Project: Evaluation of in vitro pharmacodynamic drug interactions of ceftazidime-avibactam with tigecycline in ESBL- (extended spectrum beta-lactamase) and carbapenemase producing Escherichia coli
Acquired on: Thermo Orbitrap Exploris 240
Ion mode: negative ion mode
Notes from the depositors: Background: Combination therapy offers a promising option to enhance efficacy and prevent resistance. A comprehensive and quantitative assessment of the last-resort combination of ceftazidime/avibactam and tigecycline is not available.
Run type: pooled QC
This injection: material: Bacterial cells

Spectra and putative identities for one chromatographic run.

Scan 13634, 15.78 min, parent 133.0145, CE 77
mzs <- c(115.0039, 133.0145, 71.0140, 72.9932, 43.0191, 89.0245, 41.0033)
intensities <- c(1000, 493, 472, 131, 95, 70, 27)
ion <- c("C4H3O4- loss of H2O", "C4H5O5- precursor", "C3H3O2- loss of CH2O3", "C2HO3- loss of C2H4O2", "C2H3O- loss of C2H2O4", "C3H5O3- loss of CO2", "C2HO- loss of C2H4O4")
-> Malic acid, C4H6O5, [M-H]-, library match (level 2). SMILES O=C(O)CC(O)C(=O)O

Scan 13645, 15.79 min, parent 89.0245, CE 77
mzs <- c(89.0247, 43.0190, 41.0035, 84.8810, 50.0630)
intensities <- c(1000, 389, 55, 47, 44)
ion <- c("C3H5O3- precursor", "C2H3O- loss of CH2O2", "C2HO- loss of CH4O2", NA, NA)
-> Composition C3H5O3-; not identified further.

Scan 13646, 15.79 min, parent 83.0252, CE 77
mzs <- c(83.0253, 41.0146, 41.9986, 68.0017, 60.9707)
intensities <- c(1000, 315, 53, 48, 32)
ion <- c("C3H3N2O- precursor", NA, "CNO- loss of C2H3N", "C2N2O-•", NA)
-> C3H3N2O-; most likely C3H4N2O as [M-H]-. No structure assigned.
Candidates for C3H4N2O [M-H]-, with the chance of each: N-cyanoacetamide, CC(=O)NC#N (0.37); none of these (0.63)

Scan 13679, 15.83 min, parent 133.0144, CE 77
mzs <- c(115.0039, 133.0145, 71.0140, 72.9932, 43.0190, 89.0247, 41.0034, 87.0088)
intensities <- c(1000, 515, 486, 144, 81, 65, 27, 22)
ion <- c("C4H3O4- loss of H2O", "C4H5O5- precursor", "C3H3O2- loss of CH2O3", "C2HO3- loss of C2H4O2", "C2H3O- loss of C2H2O4", "C3H5O3- loss of CO2", "C2HO- loss of C2H4O4", "C3H3O3- loss of CH2O2")
-> Neutral formula C4H6O5 ([M-H]-); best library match Malic acid, SMILES O=C(O)CC(O)C(=O)O.

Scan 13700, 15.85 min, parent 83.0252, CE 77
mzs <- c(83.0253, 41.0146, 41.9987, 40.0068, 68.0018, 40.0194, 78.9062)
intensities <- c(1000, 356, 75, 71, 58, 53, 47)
ion <- c("C3H3N2O- precursor", NA, "CNO- loss of C2H3N", NA, "C2N2O-•", "C2H2N- loss of HNCO", NA)
-> Composition C3H3N2O-; not identified further.

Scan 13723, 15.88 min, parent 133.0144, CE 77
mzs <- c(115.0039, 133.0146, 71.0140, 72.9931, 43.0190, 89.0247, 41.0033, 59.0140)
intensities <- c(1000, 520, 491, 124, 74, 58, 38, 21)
ion <- c("C4H3O4- loss of H2O", "C4H5O5- precursor", "C3H3O2- loss of CH2O3", "C2HO3- loss of C2H4O2", "C2H3O- loss of C2H2O4", "C3H5O3- loss of CO2", "C2HO- loss of C2H4O4", "C2H3O2- acetate or sugar cross-ring ion")
-> Malic acid, C4H6O5, [M-H]-, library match (level 2). SMILES O=C(O)CC(O)C(=O)O

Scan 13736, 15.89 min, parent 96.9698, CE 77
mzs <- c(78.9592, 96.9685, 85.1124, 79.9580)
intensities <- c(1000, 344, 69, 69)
ion <- c("O3P- loss of H2O", NA, NA, NA)
-> Composition H2O4P-; not identified further. Possibly formed in the source.

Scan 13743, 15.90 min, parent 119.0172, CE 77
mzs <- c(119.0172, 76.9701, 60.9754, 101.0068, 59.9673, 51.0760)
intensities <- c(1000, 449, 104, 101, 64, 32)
ion <- c("C4H7O2S- precursor", "CHO2S- loss of C3H6", "CHOS- loss of C3H6O", "C4H5OS- loss of H2O", NA, NA)
-> Best ion formula, uncertain: C4H7O2S-.

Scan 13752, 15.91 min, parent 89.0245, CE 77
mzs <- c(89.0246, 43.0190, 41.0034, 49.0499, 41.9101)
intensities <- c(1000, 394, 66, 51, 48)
ion <- c("C3H5O3- precursor", "C2H3O- loss of CH2O2", "C2HO- loss of CH4O2", NA, NA)
-> Composition C3H5O3-; not identified further.

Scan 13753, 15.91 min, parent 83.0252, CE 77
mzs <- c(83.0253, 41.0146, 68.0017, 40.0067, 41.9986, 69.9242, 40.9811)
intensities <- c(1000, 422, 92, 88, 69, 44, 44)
ion <- c("C3H3N2O- precursor", NA, "C2N2O-•", NA, "CNO- loss of C2H3N", NA, NA)
-> Composition C3H3N2O-; not identified further.

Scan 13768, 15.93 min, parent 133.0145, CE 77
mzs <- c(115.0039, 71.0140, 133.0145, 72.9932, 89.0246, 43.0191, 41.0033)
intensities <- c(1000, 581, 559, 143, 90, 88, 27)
ion <- c("C4H3O4- loss of H2O", "C3H3O2- loss of CH2O3", "C4H5O5- precursor", "C2HO3- loss of C2H4O2", "C3H5O3- loss of CO2", "C2H3O- loss of C2H2O4", "C2HO- loss of C2H4O4")
-> Putatively Malic acid (C4H6O5, [M-H]-): O=C(O)CC(O)C(=O)O

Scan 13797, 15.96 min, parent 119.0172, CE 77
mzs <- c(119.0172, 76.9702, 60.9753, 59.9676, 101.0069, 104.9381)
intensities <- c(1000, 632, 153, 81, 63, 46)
ion <- c("C4H7O2S- precursor", "CHO2S- loss of C3H6", "CHOS- loss of C3H6O", NA, "C4H5OS- loss of H2O", NA)
-> Best ion formula, uncertain: C4H7O2S-. Class: Sulfonyls.

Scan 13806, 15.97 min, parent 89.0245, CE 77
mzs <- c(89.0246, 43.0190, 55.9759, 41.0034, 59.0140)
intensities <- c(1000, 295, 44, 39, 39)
ion <- c("C3H5O3- precursor", "C2H3O- loss of CH2O2", NA, "C2HO- loss of CH4O2", "C2H3O2- loss of CH2O")
-> Composition C3H5O3-; not identified further.

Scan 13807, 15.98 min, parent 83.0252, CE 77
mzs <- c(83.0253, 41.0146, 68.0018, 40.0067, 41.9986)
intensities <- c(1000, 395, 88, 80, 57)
ion <- c("C3H3N2O- precursor", NA, "C2N2O-•", NA, "CNO- loss of C2H3N")
-> C3H3N2O-; most likely C3H4N2O as [M-H]-. No structure assigned.
Candidates for C3H4N2O [M-H]-, with the chance of each: N-cyanoacetamide, CC(=O)NC#N (0.43); none of these (0.57)

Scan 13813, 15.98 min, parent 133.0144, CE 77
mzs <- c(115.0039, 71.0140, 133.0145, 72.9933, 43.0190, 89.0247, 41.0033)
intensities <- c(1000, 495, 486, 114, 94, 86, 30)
ion <- c("C4H3O4- loss of H2O", "C3H3O2- loss of CH2O3", "C4H5O5- precursor", "C2HO3- loss of C2H4O2", "C2H3O- loss of C2H2O4", "C3H5O3- loss of CO2", "C2HO- loss of C2H4O4")
-> Malic acid, C4H6O5, [M-H]-, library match (level 2). SMILES O=C(O)CC(O)C(=O)O

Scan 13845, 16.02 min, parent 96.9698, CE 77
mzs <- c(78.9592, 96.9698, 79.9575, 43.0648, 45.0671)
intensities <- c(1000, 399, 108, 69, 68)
ion <- c("O3P- loss of H2O", "H2O4P- precursor", NA, NA, NA)
-> Composition H2O4P-; not identified further. Possibly formed in the source.

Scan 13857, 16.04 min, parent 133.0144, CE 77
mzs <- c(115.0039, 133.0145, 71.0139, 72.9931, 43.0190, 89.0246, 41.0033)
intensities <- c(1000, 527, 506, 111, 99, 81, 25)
ion <- c("C4H3O4- loss of H2O", "C4H5O5- precursor", "C3H3O2- loss of CH2O3", "C2HO3- loss of C2H4O2", "C2H3O- loss of C2H2O4", "C3H5O3- loss of CO2", "C2HO- loss of C2H4O4")
-> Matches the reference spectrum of Malic acid. Formula C4H6O5, ion [M-H]-, structure O=C(O)CC(O)C(=O)O.

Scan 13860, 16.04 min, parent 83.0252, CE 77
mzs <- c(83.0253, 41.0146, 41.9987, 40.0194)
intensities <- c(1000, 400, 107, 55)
ion <- c("C3H3N2O- precursor", NA, "CNO- loss of C2H3N", "C2H2N- loss of HNCO")
-> C3H3N2O-; most likely C3H4N2O as [M-H]-. No structure assigned.
Candidates for C3H4N2O [M-H]-, with the chance of each: N-cyanoacetamide, CC(=O)NC#N (0.31); none of these (0.69)

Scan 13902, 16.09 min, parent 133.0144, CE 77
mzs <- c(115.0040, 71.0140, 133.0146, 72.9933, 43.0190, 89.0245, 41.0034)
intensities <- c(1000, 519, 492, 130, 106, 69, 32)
ion <- c("C4H3O4- loss of H2O", "C3H3O2- loss of CH2O3", "C4H5O5- precursor", "C2HO3- loss of C2H4O2", "C2H3O- loss of C2H2O4", "C3H5O3- loss of CO2", "C2HO- loss of C2H4O4")
-> Malic acid, C4H6O5, [M-H]-, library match (level 2). SMILES O=C(O)CC(O)C(=O)O

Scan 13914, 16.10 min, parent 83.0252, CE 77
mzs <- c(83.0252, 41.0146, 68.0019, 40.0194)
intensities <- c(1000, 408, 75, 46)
ion <- c("C3H3N2O- precursor", NA, "C2N2O-•", "C2H2N- loss of HNCO")
-> C3H3N2O-; most likely C3H4N2O as [M-H]-. No structure assigned.
Candidates for C3H4N2O [M-H]-, with the chance of each: N-cyanoacetamide, CC(=O)NC#N (0.43); none of these (0.57)

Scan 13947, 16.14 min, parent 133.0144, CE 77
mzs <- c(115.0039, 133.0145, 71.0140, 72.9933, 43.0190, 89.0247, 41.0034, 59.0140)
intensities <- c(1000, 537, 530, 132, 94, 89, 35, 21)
ion <- c("C4H3O4- loss of H2O", "C4H5O5- precursor", "C3H3O2- loss of CH2O3", "C2HO3- loss of C2H4O2", "C2H3O- loss of C2H2O4", "C3H5O3- loss of CO2", "C2HO- loss of C2H4O4", "C2H3O2- acetate or sugar cross-ring ion")
-> [M-H]-, C4H6O5, O=C(O)CC(O)C(=O)O, Malic acid [level 2]

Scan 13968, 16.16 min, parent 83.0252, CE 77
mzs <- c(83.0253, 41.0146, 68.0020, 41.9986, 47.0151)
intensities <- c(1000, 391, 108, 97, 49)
ion <- c("C3H3N2O- precursor", NA, "C2N2O-•", "CNO- loss of C2H3N", NA)
-> C3H3N2O-; most likely C3H4N2O as [M-H]-. No structure assigned.
Candidates for C3H4N2O [M-H]-, with the chance of each: N-cyanoacetamide, CC(=O)NC#N (0.37); none of these (0.63)

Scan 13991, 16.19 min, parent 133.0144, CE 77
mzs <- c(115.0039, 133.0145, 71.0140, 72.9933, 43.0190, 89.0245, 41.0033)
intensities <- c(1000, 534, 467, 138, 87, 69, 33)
ion <- c("C4H3O4- loss of H2O", "C4H5O5- precursor", "C3H3O2- loss of CH2O3", "C2HO3- loss of C2H4O2", "C2H3O- loss of C2H2O4", "C3H5O3- loss of CO2", "C2HO- loss of C2H4O4")
-> Level 2: Malic acid | C4H6O5 | [M-H]- | O=C(O)CC(O)C(=O)O

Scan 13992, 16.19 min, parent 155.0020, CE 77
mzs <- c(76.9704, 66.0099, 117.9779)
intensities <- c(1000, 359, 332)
ion <- c("CHO2S- loss of C2H6O3", NA, NA)
-> Composition C3H7O5S-; not identified further.
Candidates, with the chance of each: methyl 2,2-dihydroxyethanesulfonate, COS(=O)(=O)CC(O)O as [M-H]- (0.14); Methanesulfonic acid, CS(=O)(=O)O as [M+CH3COO]- (0.03); none of these (0.83)

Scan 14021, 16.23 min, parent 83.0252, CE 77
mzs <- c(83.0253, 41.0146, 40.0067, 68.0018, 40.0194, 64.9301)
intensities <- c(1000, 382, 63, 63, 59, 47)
ion <- c("C3H3N2O- precursor", NA, NA, "C2N2O-•", "C2H2N- loss of HNCO", NA)
-> C3H3N2O-; most likely C3H4N2O as [M-H]-. No structure assigned.
Candidates for C3H4N2O [M-H]-, with the chance of each: N-cyanoacetamide, CC(=O)NC#N (0.43); none of these (0.57)
